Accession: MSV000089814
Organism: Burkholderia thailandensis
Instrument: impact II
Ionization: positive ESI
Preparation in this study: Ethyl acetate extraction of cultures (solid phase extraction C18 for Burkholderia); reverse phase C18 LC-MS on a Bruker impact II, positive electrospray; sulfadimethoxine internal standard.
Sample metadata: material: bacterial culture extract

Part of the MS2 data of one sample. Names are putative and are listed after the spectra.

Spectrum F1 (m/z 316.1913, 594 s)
S (above 40% of base peak): m/z 298.181 [C19H24NO2+ (loss of H2O)]
M (10-40%): m/z 173.083 [C11H11NO+•], 184.076 [C12H10NO+], 196.076, 210.091, 299.185, 300.197, 316.191 [C19H26NO3+ precursor]
W (below 10%): m/z 130.065 [C9H8N+], 132.044 [C8H6NO+], 144.080 [C10H10N+], 146.060, 172.076 [C11H10NO+], 174.055 [C10H8NO2+], 176.071 [C10H10NO2+], 182.061, 183.068, 186.091 [C12H12NO+], 188.071, 189.077, 197.083, 198.091 [C13H12NO+], 200.071 [C12H10NO2+], 202.086 [C12H12NO2+], 211.094, 212.107 [C14H14NO+], 214.086 [C13H12NO2+], 314.175
Spectrum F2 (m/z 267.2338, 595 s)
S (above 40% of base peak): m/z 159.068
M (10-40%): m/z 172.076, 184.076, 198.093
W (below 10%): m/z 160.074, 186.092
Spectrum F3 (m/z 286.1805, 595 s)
S (above 40% of base peak): m/z 286.180 [C18H24NO2+ precursor]
M (10-40%): m/z 158.060 [C10H8NO+], 159.068 [C10H9NO+•], 184.076 [C12H10NO+], 198.092 [C13H12NO+ (loss of C5H12O)]
W (below 10%): m/z 105.033, 125.060, 130.065 [C9H8N+], 132.044 [C8H6NO+], 144.044 [C9H6NO+], 146.060 [C9H8NO+], 160.075, 162.055 [C9H8NO2+], 167.143, 172.076 [C11H10NO+], 173.081, 174.055 [C10H8NO2+ (*c1c(C)c(O)c2ccccc2[n+]1[O-])], 175.063 [C10H9NO2+•], 176.070 [C10H10NO2+ (*c1c(C)c(O)c2ccccc2[n+]1[O-])], 183.068 [C12H9NO+•], 185.082, 186.056, 188.071 [C11H10NO2+ (*Cc1c(C)c(O)c2ccccc2[n+]1[O-])], 199.096, 202.087 [C12H12NO2+ (loss of C6H12)], 212.107 [C14H14NO+ (loss of C4H10O)], 240.139 [C16H18NO+ (loss of C2H6O)], 267.232
Spectrum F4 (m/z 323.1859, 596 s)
S (above 40% of base peak): m/z 183.029 [C8H7O5+], 275.071, 305.176 [C18H25O4+ (loss of H2O)], 308.105, 323.186 [C18H27O5+ precursor]
M (10-40%): m/z 108.992, 111.044 [C6H7O2+], 136.987, 153.018 [C7H5O4+], 165.019 [C8H5O4+], 167.143 [C11H19O+], 201.041, 221.155 [C14H21O2+], 306.178
W (below 10%): m/z 83.085 [C6H11+], 105.070 [C8H9+], 111.008 [C5H3O3+], 123.044 [C7H7O2+], 137.024 [C7H5O3+], 139.038 [C7H7O3+], 155.000, 231.080, 251.165 [C15H23O3+ (loss of C3H4O2)], 259.075, 275.165 [C17H23O3+ (loss of CH4O2)], 276.073, 277.181, 295.191 [C17H27O4+ (loss of CO)]
Spectrum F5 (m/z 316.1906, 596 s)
S (above 40% of base peak): m/z 298.181 [C19H24NO2+ (loss of H2O)], 316.191 [C19H26NO3+ precursor]
M (10-40%): m/z 173.084 [C11H11NO+•], 176.071 [C10H10NO2+], 184.076 [C12H10NO+], 196.076, 210.092, 299.184, 300.196
W (below 10%): m/z 130.065 [C9H8N+], 132.045, 144.081 [C10H10N+], 146.059 [C9H8NO+], 158.060 [C10H8NO+], 172.076 [C11H10NO+], 174.055 [C10H8NO2+], 182.061, 183.068, 186.092 [C12H12NO+], 197.082, 198.092 [C13H12NO+], 200.071 [C12H10NO2+], 202.087 [C12H12NO2+], 211.095, 212.107 [C14H14NO+], 214.086 [C13H12NO2+], 224.109, 314.177
Spectrum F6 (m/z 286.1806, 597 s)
S (above 40% of base peak): m/z 286.181 [C18H24NO2+ precursor]
M (10-40%): m/z 158.060 [C10H8NO+], 159.067 [C10H9NO+•], 184.076 [C12H10NO+], 198.092 [C13H12NO+ (loss of C5H12O)]
W (below 10%): m/z 105.033, 125.059, 130.066 [C9H8N+], 132.044 [C8H6NO+], 144.044 [C9H6NO+], 146.060 [C9H8NO+], 160.075 [C10H10NO+], 162.055 [C9H8NO2+], 167.143, 172.076 [C11H10NO+], 173.082, 174.055 [C10H8NO2+ (*c1c(C)c(O)c2ccccc2[n+]1[O-])], 175.063 [C10H9NO2+•], 176.069, 183.068 [C12H9NO+•], 185.082, 186.055 [C11H8NO2+], 188.072, 199.096, 202.086 [C12H12NO2+ (loss of C6H12)], 212.107 [C14H14NO+ (loss of C4H10O)], 240.140, 267.232
Spectrum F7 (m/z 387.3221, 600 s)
S (above 40% of base peak): m/z 70.065 [C4H8N+], 115.087 [C5H11N2O+], 387.322 [C21H43N2O4+ precursor]
M (10-40%): m/z 116.071 [C5H10NO2+], 351.301 [C21H39N2O2+ (loss of 2 H2O)], 369.312 [C21H41N2O3+ (loss of H2O)]
W (below 10%): m/z 71.049, 71.068, 83.085 [C6H11+], 97.076, 97.101 [C7H13+], 98.060 [C5H8NO+], 113.072 [C5H9N2O+], 114.055 [C5H8NO2+], 116.088, 133.097 [C5H13N2O2+], 141.066, 157.098, 158.082, 175.016, 331.131, 352.303, 370.314
Spectrum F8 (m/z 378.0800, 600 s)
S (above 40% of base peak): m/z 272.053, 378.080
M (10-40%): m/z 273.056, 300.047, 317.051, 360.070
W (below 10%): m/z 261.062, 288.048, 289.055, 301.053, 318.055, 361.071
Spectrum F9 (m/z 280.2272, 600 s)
S (above 40% of base peak): m/z 110.060 [C6H8NO+], 278.212, 280.228 [C17H30NO2+ precursor]
M (10-40%): m/z 136.076 [C8H10NO+]
W (below 10%): m/z 82.065 [C5H8N+], 137.081, 149.083 [C9H11NO+•], 162.092, 173.083, 198.090, 236.202 [C15H26NO+ (loss of C2H4O)], 250.218, 262.217 [C17H28NO+ (loss of H2O)]
Spectrum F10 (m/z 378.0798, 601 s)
S (above 40% of base peak): m/z 272.054 [C12H11NNaO5+], 378.080 [C15H17NNaO9+ precursor]
M (10-40%): m/z 273.058, 300.049 [C13H11NNaO6+ (loss of C2H6O3)], 317.052 [C13H12NNaO7+•], 360.069 [C15H15NNaO8+ (loss of H2O)]
W (below 10%): m/z 261.061 [C10H13O8+], 288.048, 301.051, 318.056, 361.073
Spectrum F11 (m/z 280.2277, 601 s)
S (above 40% of base peak): m/z 280.228 [C17H30NO2+ precursor]
M (10-40%): m/z 110.060 [C6H8NO+], 136.076 [C8H10NO+], 137.083 [C8H11NO+•], 278.212
W (below 10%): m/z 82.065 [C5H8N+], 173.084, 198.091, 262.220
Spectrum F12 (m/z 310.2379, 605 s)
S (above 40% of base peak): m/z 236.201 [C15H26NO+ (loss of C3H6O2)], 292.228 [C18H30NO2+ (loss of H2O)], 310.238 [C18H32NO3+ precursor]
M (10-40%): m/z 138.091 [C8H12NO+], 204.175 [C14H22N+], 237.205
W (below 10%): m/z 93.070 [C7H9+], 94.065, 95.086, 108.081 [C7H10N+], 110.060, 120.081 [C8H10N+], 122.060, 124.076 [C7H10NO+], 132.081, 134.096, 136.076 [C8H10NO+], 137.084, 150.092 [C9H12NO+], 151.099, 194.190 [C13H24N+], 205.179, 208.134, 222.186 [C14H24NO+ (loss of C4H8O2)], 234.186, 260.202, 278.213, 293.231
Spectrum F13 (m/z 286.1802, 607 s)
S (above 40% of base peak): m/z 286.181 [C18H24NO2+ precursor]
M (10-40%): m/z 158.060 [C10H8NO+], 159.068 [C10H9NO+•], 184.076 [C12H10NO+], 198.092 [C13H12NO+ (loss of C5H12O)]
W (below 10%): m/z 130.065 [C9H8N+], 132.044 [C8H6NO+], 144.044 [C9H6NO+], 144.081 [C10H10N+], 146.060 [C9H8NO+], 160.075, 162.055 [C9H8NO2+], 172.076 [C11H10NO+], 173.083 [C11H11NO+•], 174.055 [C10H8NO2+ (*c1c(C)c(O)c2ccccc2[n+]1[O-])], 175.063 [C10H9NO2+•], 176.070 [C10H10NO2+ (*c1c(C)c(O)c2ccccc2[n+]1[O-])], 183.068 [C12H9NO+•], 185.082, 186.055 [C11H8NO2+], 186.091 [C12H12NO+], 188.071 [C11H10NO2+ (*Cc1c(C)c(O)c2ccccc2[n+]1[O-])], 199.097, 202.087 [C12H12NO2+ (loss of C6H12)], 210.092, 212.108 [C14H14NO+ (loss of C4H10O)], 226.123 [C15H16NO+ (loss of C3H8O)], 240.139 [C16H18NO+ (loss of C2H6O)]
Spectrum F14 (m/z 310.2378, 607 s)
S (above 40% of base peak): m/z 236.202 [C15H26NO+ (loss of C3H6O2)], 292.228 [C18H30NO2+ (loss of H2O)], 310.238 [C18H32NO3+ precursor]
M (10-40%): m/z 138.092 [C8H12NO+], 204.175 [C14H22N+], 237.205
W (below 10%): m/z 93.070, 94.065, 108.081 [C7H10N+], 110.060, 120.081 [C8H10N+], 122.060, 124.076 [C7H10NO+], 132.081, 134.096, 136.076 [C8H10NO+], 137.084, 150.092 [C9H12NO+], 151.100, 164.107, 194.191 [C13H24N+], 205.179, 208.134, 222.186 [C14H24NO+ (loss of C4H8O2)], 234.186, 260.202, 278.212 [C17H28NO2+ (loss of CH4O)], 293.231
Spectrum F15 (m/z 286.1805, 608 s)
S (above 40% of base peak): m/z 286.182 [C18H24NO2+ precursor]
M (10-40%): m/z 158.061 [C10H8NO+], 159.068 [C10H9NO+•], 184.076 [C12H10NO+], 198.092 [C13H12NO+ (loss of C5H12O)]
W (below 10%): m/z 130.066 [C9H8N+], 132.045 [C8H6NO+], 144.045 [C9H6NO+], 146.060 [C9H8NO+], 160.075 [C10H10NO+], 162.055 [C9H8NO2+], 172.076 [C11H10NO+], 173.083 [C11H11NO+•], 174.056 [C10H8NO2+ (*c1c(C)c(O)c2ccccc2[n+]1[O-])], 175.063 [C10H9NO2+•], 176.069, 183.068 [C12H9NO+•], 185.082, 186.056 [C11H8NO2+], 186.091 [C12H12NO+], 188.071 [C11H10NO2+ (*Cc1c(C)c(O)c2ccccc2[n+]1[O-])], 199.097, 202.087 [C12H12NO2+ (loss of C6H12)], 210.092, 212.108 [C14H14NO+ (loss of C4H10O)], 226.124, 240.139, 268.171
Spectrum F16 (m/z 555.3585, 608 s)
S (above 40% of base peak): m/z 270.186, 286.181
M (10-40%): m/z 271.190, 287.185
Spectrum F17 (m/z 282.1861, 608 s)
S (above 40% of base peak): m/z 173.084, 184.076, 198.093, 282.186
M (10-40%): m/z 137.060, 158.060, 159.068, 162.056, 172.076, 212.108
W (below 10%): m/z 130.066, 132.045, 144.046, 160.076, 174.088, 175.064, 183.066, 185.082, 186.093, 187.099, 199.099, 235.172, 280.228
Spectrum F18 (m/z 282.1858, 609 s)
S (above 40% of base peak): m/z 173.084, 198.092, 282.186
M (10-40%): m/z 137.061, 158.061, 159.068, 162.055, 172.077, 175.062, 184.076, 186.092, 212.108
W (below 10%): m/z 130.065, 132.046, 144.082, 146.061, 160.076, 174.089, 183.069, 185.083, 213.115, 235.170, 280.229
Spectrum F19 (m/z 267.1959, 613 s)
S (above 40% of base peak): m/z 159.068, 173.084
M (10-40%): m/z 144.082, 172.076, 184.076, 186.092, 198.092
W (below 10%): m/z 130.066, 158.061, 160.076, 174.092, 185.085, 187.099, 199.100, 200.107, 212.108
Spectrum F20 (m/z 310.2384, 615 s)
S (above 40% of base peak): m/z 120.045 [C7H6NO+], 236.201 [C15H26NO+ (loss of C3H6O2)], 292.228 [C18H30NO2+ (loss of H2O)], 310.238 [C18H32NO3+ precursor]
M (10-40%): m/z 120.081 [C8H10N+], 138.055 [C7H8NO2+], 138.092 [C8H12NO+], 204.175 [C14H22N+], 237.204
W (below 10%): m/z 92.049, 93.070 [C7H9+], 107.085 [C8H11+], 108.081 [C7H10N+], 110.060 [C6H8NO+], 121.048, 124.076 [C7H10NO+], 136.075 [C8H10NO+], 137.083, 148.076 [C9H10NO+], 150.092 [C9H12NO+], 151.100, 179.143 [C12H19O+], 194.191 [C13H24N+], 205.181, 222.186 [C14H24NO+ (loss of C4H8O2)], 260.202, 278.211 [C17H28NO2+ (loss of CH4O)], 293.230

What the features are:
F1 (316.1913): Likely formula C19H25NO3 ([M+H]+, ion C19H26NO3+). (p = 0.85)
F2 (267.2338): No annotation.
F3 (286.1805): Level 2: C18H23NO2 | [M+H]+ | CCCCCC=CCc1c(C)c(O)c2ccccc2[n+]1[O-]
F4 (323.1859): Likely formula C18H26O5 ([M+H]+, ion C18H27O5+). (p = 0.94).
Candidates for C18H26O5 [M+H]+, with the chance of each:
- CCCCCCCC=C(C)C(=O)c1cc(C(=O)CCO)oc1O (in silico) 11%
- none of these 89%
F5 (316.1906): Likely formula C19H25NO3 ([M+H]+, ion C19H26NO3+).
F6 (286.1806): C18H23NO2, [M+H]+, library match (level 2). SMILES CCCCCC=CCc1c(C)c(O)c2ccccc2[n+]1[O-]
F7 (387.3221): Level 3: C21H42N2O4 | [M+H]+ | 3-hydroxyhexadecanoyl ornithine or isomer | CCCCCCCCCCCCCC(O)CC(=O)NC(CCCN)C(=O)O Alternative with the same formula: (3-hydroxypentadecanoyl)lysine.
F8 (378.0800): No annotation.
F9 (280.2272): Ion formula C17H30NO2+; adduct and structure open. (p = 0.98)
F10 (378.0798): Best formula C15H17NO9 as [M+Na]+; not identified further.
F11 (280.2277): Ion formula C17H30NO2+; adduct and structure open.
F12 (310.2379): Ion formula C18H32NO3+; adduct and structure open. (p = 0.99)
F13 (286.1802): [M+H]+ of C18H23NO2; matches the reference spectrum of CCCCCC=CCc1c(C)c(O)c2ccccc2[n+]1[O-]. Isomers are not excluded. Co-elutes with F16, which gives this ion as a fragment: possibly formed in the source.
F14 (310.2378): Ion formula C18H32NO3+; adduct and structure open.
F15 (286.1805): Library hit: CCCCCC=CCc1c(C)c(O)c2ccccc2[n+]1[O-]; C18H23NO2; [M+H]+. Co-elutes with F16, which gives this ion as a fragment: possibly formed in the source.
F16 (555.3585): Unassigned.
F17 (282.1861): Not annotated.
F18 (282.1858): No confident match or formula.
F19 (267.1959): Not annotated.
F20 (310.2384): Ion formula C18H32NO3+; adduct and structure open.
